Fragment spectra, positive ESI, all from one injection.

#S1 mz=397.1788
strong (>30%): 149.074 [C5H13N2OS+] 190.086 [C11H12NO2+] 267.116 [C13H19N2O2S+] 379.169 [C19H27N2O4S+ (H2O lost)]
medium (5-30%): 61.011 [C2H5S+] 67.054 [C5H7+] 70.065 [C4H8N+] 72.044 [C3H6NO+] 72.081 [C4H10N+] 78.037 [C2H8NS+] 88.021 [C3H6NS+] 102.037 [C4H8NS+] 120.081 [C8H10N+] 131.063 [C5H11N2S+] 132.047 [C5H10NOS+] 148.076 [C9H10NO+] 159.058 [C6H11N2OS+] 272.128 [C16H18NO3+]
Call: C19H29N2O5S+; most likely C19H28N2O5S as [M+H]+. No structure assigned. Elutes at 5.2 min.
Candidates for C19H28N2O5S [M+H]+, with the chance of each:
- CC(C)(CO)C(O)C(=O)NCCC(=O)NCCSC(=O)Cc1ccccc1 (in silico) (24%)
- none of these (76%)

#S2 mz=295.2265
strong (>30%): 55.054 [C4H7+] 67.054 [C5H7+] 69.070 [C5H9+] 79.054 [C6H7+] 81.070 [C6H9+] 93.070 [C7H9+] 95.085 [C7H11+] 107.085 [C8H11+] 109.101 [C8H13+] 119.086 [C9H11+] 121.101 [C9H13+] 135.117 [C10H15+] 277.216 [C18H29O2+ (H2O lost)] 295.226 [precursor]
medium (5-30%): 71.049 [C4H7O+] 83.085 [C6H11+] 105.070 [C8H9+] 133.101 [C10H13+]
Call: Ion formula C18H31O3+; adduct and structure open. Elutes at 5.2 min.

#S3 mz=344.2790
strong (>30%): 82.065 [C5H8N+] 308.258 [C19H34NO2+ (2 H2O lost)]
medium (5-30%): 55.054 [C4H7+] 57.070 [C4H9+] 67.054 [C5H7+] 69.070 [C5H9+] 79.054 [C6H7+] 81.070 [C6H9+] 83.086 [C6H11+] 93.070 [C7H9+] 94.065 [C6H8N+] 95.085 [C7H11+] 97.101 [C7H13+] 110.060 [C6H8NO+] 112.075 [C6H10NO+] 278.246 290.248 [C19H32NO+ (3 H2O lost)] 326.269 [C19H36NO3+ (H2O lost)]
Call: Ion formula C19H38NO4+; adduct and structure open. Elutes at 5.2 min.

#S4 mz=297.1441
strong (>30%): 84.081 [C5H10N+] 126.055 [C6H8NO2+] 297.144 [precursor]
medium (5-30%): 67.054 [C5H7+] 81.070 [C6H9+] 85.065 [C5H9O+] 86.096 [C5H12N+] 126.091 [C7H12NO+] 130.086 [C6H12NO2+]
weak (<5%): 60.044 [C2H6NO+] 69.070 [C5H9+] 93.070 [C7H9+] 95.086 [C7H11+] 110.096 [C7H12N+] 121.065 [C8H9O+] 209.128 [C11H17N2O2+ (C3H4O3 lost)] 210.112 [C11H16NO3+ (C3H5NO2 lost)] 255.134 [C12H19N2O4+ (C2H2O lost)]
Call: C14H21N2O5+; most likely C14H20N2O5 as [M+H]+. No structure assigned. Likely class: Carboxylic acids and derivatives. Elutes at 5.2 min.
Candidates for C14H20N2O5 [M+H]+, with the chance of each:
- CC(=O)NC(CCCCn1cc(O)c(=O)cc1C)C(=O)O (in silico) (10%)
- CC(=O)NC(CCCCn1ccc(=O)c(O)c1C)C(=O)O (in silico) (7%)
- none of these (83%)

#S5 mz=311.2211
strong (>30%): 67.054 [C5H7+] 79.054 [C6H7+] 81.070 [C6H9+] 93.070 [C7H9+] 95.085 [C7H11+] 275.200 [C18H27O2+ (2 H2O lost)] 293.211 [C18H29O3+ (H2O lost)]
medium (5-30%): 55.054 [C4H7+] 69.070 [C5H9+] 83.085 [C6H11+] 97.101 [C7H13+] 105.070 [C8H9+] 107.085 [C8H11+] 109.101 [C8H13+] 119.085 [C9H11+] 121.101 [C9H13+] 133.101 [C10H13+] 153.091 [C9H13O2+]
Call: Ion formula C18H31O4+; adduct and structure open. Elutes at 5.2 min.

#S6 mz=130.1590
strong (>30%): 88.112 [C5H14N+ (C3H6 lost)] 130.159 [precursor]
medium (5-30%): 57.070 [C4H9+ (C4H11N lost)] 84.044 84.081 87.004
weak (<5%): 56.050 64.976 74.023 74.096 [C4H12N+ (C4H8 lost)] 103.054
Call: Ion formula C8H20N+; adduct and structure open. Likely class: Organonitrogen compounds. Elutes at 5.2 min.

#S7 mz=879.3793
strong (>30%): 145.028 [C9H5O2+] 177.054 [C10H9O3+] 308.067 [C16H10N3O4+] 703.329
medium (5-30%): 70.065 [C4H8N+] 72.081 [C4H10N+] 84.081 [C5H10N+] 86.096 [C5H12N+] 89.039 [C7H5+] 117.033 [C8H5O+] 120.081 [C8H10N+] 265.154 [C14H21N2O3+] 291.134 [C15H19N2O4+] 323.091 351.084 [C18H13N3O5+•] 422.158 439.184 [C24H27N2O6+] 615.225 [C36H31N4O6+]
Call: C48H55N4O12+; most likely C48H54N4O12 as [M+H]+. No structure assigned. Elutes at 5.2 min.
Candidates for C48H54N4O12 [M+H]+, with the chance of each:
- COc1cc(C=CC(=O)NCCCCNC(=O)C=Cc2cc(OC)c3c(c2)C(C(=O)NCCCCNC(=O)C=Cc2ccc(O)c(OC)c2)C(c2ccc(O)c(OC)c2)O3)ccc1O (in silico) (14%)
- none of these (86%)

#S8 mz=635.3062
strong (>30%): 166.086 [C9H12NO2+] 279.112 [C17H15N2O2+] 297.123 [C17H17N2O3+] 337.118 [C19H17N2O4+] 339.133 [C19H19N2O4+] 462.202 [C26H28N3O5+] 603.281 [C33H39N4O7+ (CH4O lost)]
medium (5-30%): 70.065 [C4H8N+] 91.068 124.076 [C7H10NO+] 136.075 [C8H10NO+] 140.071 [C7H10NO2+] 239.117 [C15H15N2O+] 265.133 [C17H17N2O+] 309.123 [C18H17N2O3+] 338.124 371.160 [C20H23N2O5+] 478.196 [C26H28N3O6+]
Call: C34H43N4O8+; most likely C34H42N4O8 as [M+H]+. No structure assigned. Elutes at 5.2 min.
Candidates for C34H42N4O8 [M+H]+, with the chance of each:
- CCC1=C(C)C(=O)NC1Cc1[nH]c2c(c1C)C(=O)C(C(=O)OC)C2c1[nH]c(CC2NC(=O)C(CCO)=C2C)c(C)c1CCC(=O)O (in silico) (7%)
- C=CC1=C(C)C(Cc2[nH]c(C3c4[nH]c(CC5NC(=O)C(C)C5CCO)c(C)c4C(=O)C3C(=O)OC)c(CCC(=O)O)c2C)NC1=O (in silico) (3%)
- none of these (90%)

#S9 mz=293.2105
strong (>30%): 67.054 [C5H7+] 79.054 [C6H7+] 81.070 [C6H9+] 93.070 [C7H9+] 95.085 [C7H11+] 101.060 [C5H9O2+] 275.200 [C18H27O2+ (H2O lost)] 293.211 [precursor]
medium (5-30%): 55.054 [C4H7+] 69.070 [C5H9+] 83.085 [C6H11+] 105.070 [C8H9+] 107.085 [C8H11+] 109.101 [C8H13+] 119.085 [C9H11+] 121.101 [C9H13+] 133.101 [C10H13+] 147.116 [C11H15+]
Call: Ion formula C18H29O3+; adduct and structure open. Likely class: Fatty Acyls. Elutes at 5.3 min.

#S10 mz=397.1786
strong (>30%): 72.044 [C3H6NO+] 149.074 [C5H13N2OS+] 190.086 [C11H12NO2+] 267.116 [C13H19N2O2S+] 379.168 [C19H27N2O4S+ (H2O lost)]
medium (5-30%): 67.054 [C5H7+] 70.065 [C4H8N+] 72.081 [C4H10N+] 78.037 [C2H8NS+] 81.070 [C6H9+] 93.070 [C7H9+] 99.055 [C4H7N2O+] 102.037 [C4H8NS+] 120.047 [C4H10NOS+] 120.081 [C8H10N+] 132.047 [C5H10NOS+] 148.076 [C9H10NO+] 361.283
Call: C19H29N2O5S+; most likely C19H28N2O5S as [M+H]+. No structure assigned. Elutes at 5.3 min.
Candidates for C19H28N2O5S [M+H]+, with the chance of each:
- CC(C)(CO)C(O)C(=O)NCCC(=O)NCCSC(=O)Cc1ccccc1 (in silico) (24%)
- none of these (76%)

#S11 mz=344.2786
strong (>30%): 82.065 [C5H8N+] 308.258 [C19H34NO2+ (2 H2O lost)]
medium (5-30%): 55.054 [C4H7+] 57.070 [C4H9+] 67.054 [C5H7+] 69.070 [C5H9+] 80.049 [C5H6N+] 81.070 [C6H9+] 83.085 [C6H11+] 93.070 [C7H9+] 94.065 [C6H8N+] 95.049 [C6H7O+] 95.085 [C7H11+] 97.101 [C7H13+] 112.075 [C6H10NO+] 177.127 [C12H17O+] 228.047 326.268 [C19H36NO3+ (H2O lost)]
Call: Ion formula C19H38NO4+; adduct and structure open. Elutes at 5.3 min.

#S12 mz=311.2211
strong (>30%): 67.054 [C5H7+] 79.054 [C6H7+] 81.070 [C6H9+] 93.070 [C7H9+] 95.085 [C7H11+] 275.200 [C18H27O2+ (2 H2O lost)] 293.210 [C18H29O3+ (H2O lost)]
medium (5-30%): 55.054 [C4H7+] 69.070 [C5H9+] 83.085 [C6H11+] 105.070 [C8H9+] 107.085 [C8H11+] 109.101 [C8H13+] 119.085 [C9H11+] 121.101 [C9H13+] 131.085 [C10H11+] 133.101 [C10H13+] 145.101 [C11H13+]
Call: Ion formula C18H31O4+; adduct and structure open. Elutes at 5.3 min.

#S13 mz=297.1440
strong (>30%): 84.081 [C5H10N+] 126.055 [C6H8NO2+] 297.144 [precursor]
medium (5-30%): 67.054 [C5H7+] 69.070 [C5H9+] 81.070 [C6H9+] 85.065 [C5H9O+] 86.096 [C5H12N+] 95.085 [C7H11+] 110.096 [C7H12N+] 126.091 [C7H12NO+] 130.086 [C6H12NO2+] 279.230
weak (<5%): 55.054 [C4H7+] 60.045 [C2H6NO+] 109.101 [C8H13+] 154.086 [C8H12NO2+] 255.134 [C12H19N2O4+ (C2H2O lost)]
Call: C14H21N2O5+; most likely C14H20N2O5 as [M+H]+. No structure assigned. Elutes at 5.3 min.
Candidates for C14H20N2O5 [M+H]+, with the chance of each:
- CC(=O)NC(CCCCn1cc(O)c(=O)cc1C)C(=O)O (in silico) (10%)
- CC(=O)NC(CCCCn1ccc(=O)c(O)c1C)C(=O)O (in silico) (7%)
- none of these (83%)

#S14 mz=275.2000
strong (>30%): 105.070 [C8H9+] 275.200 [precursor]
medium (5-30%): 55.054 [C4H7+] 67.054 [C5H7+] 69.070 [C5H9+] 79.054 [C6H7+] 81.070 [C6H9+] 91.064 93.070 [C7H9+] 95.085 [C7H11+] 107.085 [C8H11+] 119.085 [C9H11+] 131.085 [C10H11+] 133.101 [C10H13+] 145.101 [C11H13+] 147.117 [C11H15+] 159.116 [C12H15+] 257.189 [C18H25O+ (H2O lost)]
Call: Ion formula C18H27O2+; adduct and structure open. Likely class: Fatty Acyls. May be an in-source fragment. Elutes at 5.3 min.

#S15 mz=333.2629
strong (>30%): 67.054 [C5H7+] 81.070 [C6H9+] 95.085 [C7H11+] 109.101 [C8H13+] 279.231 [C18H31O2+ (3 H2O lost)]
medium (5-30%): 55.054 [C4H7+] 69.070 [C5H9+] 79.054 [C6H7+] 83.085 [C6H11+] 93.070 [C7H9+] 97.101 [C7H13+] 105.070 [C8H9+] 107.085 [C8H11+] 121.101 [C9H13+] 123.117 [C9H15+] 135.117 [C10H15+] 261.221 [C18H29O+ (H8O4 lost)] 297.242 [C18H33O3+ (2 H2O lost)]
Call: C18H37O5+; most likely C18H36O5 as [M+H]+. No structure assigned. Elutes at 5.3 min.
Candidates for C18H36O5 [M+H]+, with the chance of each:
- CCCCCC(O)C(O)CC(O)CCCCCCCCC(=O)O (in silico) (5%)
- 9,10,13-trihydroxystearic acid, CCCCCC(O)CCC(O)C(O)CCCCCCCC(=O)O (4%)
- 9,12,13-trihydroxyoctadecanoic acid, CCCCCC(O)C(O)CCC(O)CCCCCCCC(=O)O (in silico) (3%)
- none of these (88%)

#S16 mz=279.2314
strong (>30%): 67.054 [C5H7+] 81.070 [C6H9+] 95.085 [C7H11+] 109.101 [C8H13+] 279.231 [precursor]
medium (5-30%): 55.054 [C4H7+] 69.070 [C5H9+] 79.054 [C6H7+] 83.085 [C6H11+] 93.070 [C7H9+] 105.070 [C8H9+] 107.085 [C8H11+] 119.085 [C9H11+] 121.101 [C9H13+] 123.117 [C9H15+] 135.117 [C10H15+] 243.210 [C18H27+ (2 H2O lost)] 261.221 [C18H29O+ (H2O lost)]
Call: Ion formula C18H31O2+; adduct and structure open. Likely class: Fatty Acyls. Elutes at 5.3 min.

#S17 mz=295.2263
strong (>30%): 55.054 [C4H7+] 67.054 [C5H7+] 69.070 [C5H9+] 79.054 [C6H7+] 81.070 [C6H9+] 83.085 [C6H11+] 93.070 [C7H9+] 95.085 [C7H11+] 105.070 [C8H9+] 107.085 [C8H11+] 121.101 [C9H13+] 125.096 [C8H13O+] 135.117 [C10H15+] 277.216 [C18H29O2+ (H2O lost)] 295.226 [precursor]
medium (5-30%): 97.101 [C7H13+] 99.080 [C6H11O+] 109.101 [C8H13+]
Call: Ion formula C18H31O3+; adduct and structure open. Elutes at 5.3 min.

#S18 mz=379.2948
strong (>30%): 72.081 [C4H10N+] 202.122 [C13H16NO+] 379.295 [precursor]
medium (5-30%): 55.054 [C4H7+] 67.054 [C5H7+] 69.070 [C5H9+] 79.054 [C6H7+] 81.070 [C6H9+] 93.070 [C7H9+] 95.086 [C7H11+] 105.070 [C8H9+] 109.101 [C8H13+] 119.085 [C9H11+] 216.138 344.258 [C22H34NO2+ (H2O + NH3 lost)] 361.285 [C22H37N2O2+ (H2O lost)] 362.270
weak (<5%): 174.092 [C11H12NO+]
Call: Ion formula C22H39N2O3+; adduct and structure open. Elutes at 5.3 min.

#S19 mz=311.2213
strong (>30%): 55.018 [C3H3O+] 55.054 [C4H7+] 67.054 [C5H7+] 79.054 [C6H7+] 81.070 [C6H9+] 93.070 [C7H9+] 95.085 [C7H11+] 107.086 [C8H11+] 125.096 [C8H13O+] 275.200 [C18H27O2+ (2 H2O lost)] 293.210 [C18H29O3+ (H2O lost)]
medium (5-30%): 69.070 [C5H9+] 83.049 [C5H7O+] 97.101 [C7H13+] 105.070 [C8H9+] 109.101 [C8H13+] 119.085 [C9H11+] 121.101 [C9H13+]
Call: Ion formula C18H31O4+; adduct and structure open. Elutes at 5.3 min.

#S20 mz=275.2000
strong (>30%): 105.070 [C8H9+] 275.200 [precursor]
medium (5-30%): 55.054 [C4H7+] 67.054 [C5H7+] 79.054 [C6H7+] 81.070 [C6H9+] 93.070 [C7H9+] 95.085 [C7H11+] 107.085 [C8H11+] 117.070 [C9H9+] 119.085 [C9H11+] 131.085 [C10H11+] 133.101 [C10H13+] 145.101 [C11H13+] 147.117 [C11H15+] 159.116 [C12H15+] 161.132 [C12H17+] 257.190 [C18H25O+ (H2O lost)]
Call: Ion formula C18H27O2+; adduct and structure open. Likely class: Fatty Acyls. Elutes at 5.4 min.

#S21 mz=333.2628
strong (>30%): 67.054 [C5H7+] 69.070 [C5H9+] 81.070 [C6H9+] 95.085 [C7H11+] 109.101 [C8H13+] 279.231 [C18H31O2+ (3 H2O lost)]
medium (5-30%): 55.054 [C4H7+] 79.054 [C6H7+] 83.085 [C6H11+] 93.070 [C7H9+] 97.101 [C7H13+] 107.085 [C8H11+] 121.101 [C9H13+] 123.117 [C9H15+] 135.116 [C10H15+] 147.117 [C11H15+] 261.221 [C18H29O+ (H8O4 lost)] 297.242 [C18H33O3+ (2 H2O lost)]
Call: C18H37O5+; most likely C18H36O5 as [M+H]+. No structure assigned. Likely class: Fatty Acyls. Elutes at 5.4 min.
Candidates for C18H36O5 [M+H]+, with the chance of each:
- CCCCCC(O)C(O)CC(O)CCCCCCCCC(=O)O (in silico) (5%)
- 9,10,13-trihydroxystearic acid, CCCCCC(O)CCC(O)C(O)CCCCCCCC(=O)O (4%)
- 9,12,13-trihydroxyoctadecanoic acid, CCCCCC(O)C(O)CCC(O)CCCCCCCC(=O)O (in silico) (3%)
- none of these (88%)

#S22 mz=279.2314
strong (>30%): 67.054 [C5H7+] 69.070 [C5H9+] 81.070 [C6H9+] 93.070 [C7H9+] 95.085 [C7H11+] 109.101 [C8H13+] 279.231 [precursor]
medium (5-30%): 55.054 [C4H7+] 79.054 [C6H7+] 83.085 [C6H11+] 97.065 [C6H9O+] 105.070 [C8H9+] 107.085 [C8H11+] 121.101 [C9H13+] 123.117 [C9H15+] 135.117 [C10H15+] 243.209 261.221 [C18H29O+ (H2O lost)]
Call: Ion formula C18H31O2+; adduct and structure open. Likely class: Fatty Acyls. Elutes at 5.4 min.

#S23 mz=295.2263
strong (>30%): 55.054 [C4H7+] 67.054 [C5H7+] 69.070 [C5H9+] 79.054 [C6H7+] 81.070 [C6H9+] 83.085 [C6H11+] 93.070 [C7H9+] 95.085 [C7H11+] 105.070 [C8H9+] 107.085 [C8H11+] 121.101 [C9H13+] 277.216 [C18H29O2+ (H2O lost)] 295.227 [precursor]
medium (5-30%): 109.101 [C8H13+] 119.085 [C9H11+] 125.096 [C8H13O+] 133.101 [C10H13+] 135.116 [C10H15+]
Call: Ion formula C18H31O3+; adduct and structure open. Elutes at 5.4 min.

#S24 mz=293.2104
strong (>30%): 55.054 [C4H7+] 67.054 [C5H7+] 79.054 [C6H7+] 81.070 [C6H9+] 93.070 [C7H9+] 95.049 [C6H7O+] 95.085 [C7H11+] 101.060 [C5H9O2+] 105.069 [C8H9+] 107.086 [C8H11+] 151.112 [C10H15O+] 275.200 [C18H27O2+ (H2O lost)] 293.210 [precursor]
medium (5-30%): 69.070 [C5H9+] 109.101 [C8H13+] 119.085 [C9H11+] 121.101 [C9H13+] 133.101 [C10H13+]
Call: Ion formula C18H29O3+; adduct and structure open. Likely class: Fatty Acyls. Elutes at 5.4 min.

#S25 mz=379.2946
strong (>30%): 72.081 [C4H10N+] 361.284 [C22H37N2O2+ (H2O lost)] 379.294 [precursor]
medium (5-30%): 55.054 [C4H7+] 67.054 [C5H7+] 69.070 [C5H9+] 79.054 [C6H7+] 81.070 [C6H9+] 95.085 [C7H11+] 105.070 [C8H9+] 119.085 [C9H11+] 129.070 [C10H9+] 147.080 [C10H11O+] 163.075 [C10H11O2+] 175.075 [C11H11O2+] 245.190 [C17H25O+] 273.184 344.257 [C22H34NO2+ (H2O + NH3 lost)]
Call: C22H39N2O3+; most likely C22H38N2O3 as [M+H]+. No structure assigned. Elutes at 5.4 min.

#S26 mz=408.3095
strong (>30%): 355.262 [C24H35O2+ (2 H2O + NH3 lost)] 373.273 [C24H37O3+ (H2O + NH3 lost)]
medium (5-30%): 81.070 [C6H9+] 93.070 [C7H9+] 95.085 [C7H11+] 105.070 [C8H9+] 107.085 [C8H11+] 119.085 [C9H11+] 131.085 [C10H11+] 133.101 [C10H13+] 145.101 [C11H13+] 147.117 [C11H15+] 157.101 [C12H13+] 159.117 [C12H15+] 171.116 [C13H15+] 185.132 [C14H17+] 199.148 [C15H19+] 213.164 [C16H21+]
Call: Ion formula C24H42NO4+; adduct and structure open. Elutes at 5.4 min.

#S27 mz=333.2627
strong (>30%): 67.054 [C5H7+] 81.070 [C6H9+] 95.085 [C7H11+] 109.101 [C8H13+] 279.231 [C18H31O2+ (3 H2O lost)]
medium (5-30%): 55.054 [C4H7+] 69.070 [C5H9+] 79.054 [C6H7+] 83.085 [C6H11+] 93.070 [C7H9+] 107.085 [C8H11+] 121.101 [C9H13+] 123.117 [C9H15+] 133.101 [C10H13+] 135.117 [C10H15+] 243.209 [C18H27+ (H10O5 lost)] 261.221 [C18H29O+ (H8O4 lost)] 297.242 [C18H33O3+ (2 H2O lost)]
Call: C18H37O5+; most likely C18H36O5 as [M+H]+. No structure assigned. Elutes at 5.4 min.
Candidates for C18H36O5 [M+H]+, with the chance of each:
- CCCCCC(O)C(O)CC(O)CCCCCCCCC(=O)O (in silico) (5%)
- 9,10,13-trihydroxystearic acid, CCCCCC(O)CCC(O)C(O)CCCCCCCC(=O)O (4%)
- 9,12,13-trihydroxyoctadecanoic acid, CCCCCC(O)C(O)CCC(O)CCCCCCCC(=O)O (in silico) (3%)
- none of these (88%)

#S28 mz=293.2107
strong (>30%): 55.054 [C4H7+] 67.054 [C5H7+] 79.054 [C6H7+] 81.070 [C6H9+] 93.070 [C7H9+] 95.049 [C6H7O+] 95.085 [C7H11+] 101.060 [C5H9O2+] 105.070 [C8H9+] 151.111 [C10H15O+] 275.200 [C18H27O2+ (H2O lost)] 293.211 [precursor]
medium (5-30%): 107.085 [C8H11+] 109.065 [C7H9O+] 109.101 [C8H13+] 119.085 [C9H11+] 121.101 [C9H13+] 131.085 [C10H11+]
Call: Ion formula C18H29O3+; adduct and structure open. Elutes at 5.4 min.

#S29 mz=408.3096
strong (>30%): 355.262 [C24H35O2+ (2 H2O + NH3 lost)] 373.273 [C24H37O3+ (H2O + NH3 lost)]
medium (5-30%): 81.070 [C6H9+] 93.070 [C7H9+] 95.085 [C7H11+] 105.070 [C8H9+] 107.085 [C8H11+] 119.085 [C9H11+] 131.085 [C10H11+] 133.101 [C10H13+] 145.101 [C11H13+] 147.117 [C11H15+] 159.117 [C12H15+] 171.116 [C13H15+] 185.133 [C14H17+] 199.148 [C15H19+] 213.164 [C16H21+] 337.252 [C24H33O+ (H9NO3 lost)]
Call: Ion formula C24H42NO4+; adduct and structure open. Likely class: Steroids and steroid derivatives. Elutes at 5.5 min.

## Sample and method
Organism: Mus musculus
MS platform: Q Exactive
Extract: 70% methanol
Genotype: heterozygous Baat knockout
Material: feces
Title: BAAT knockout mouse metabolome
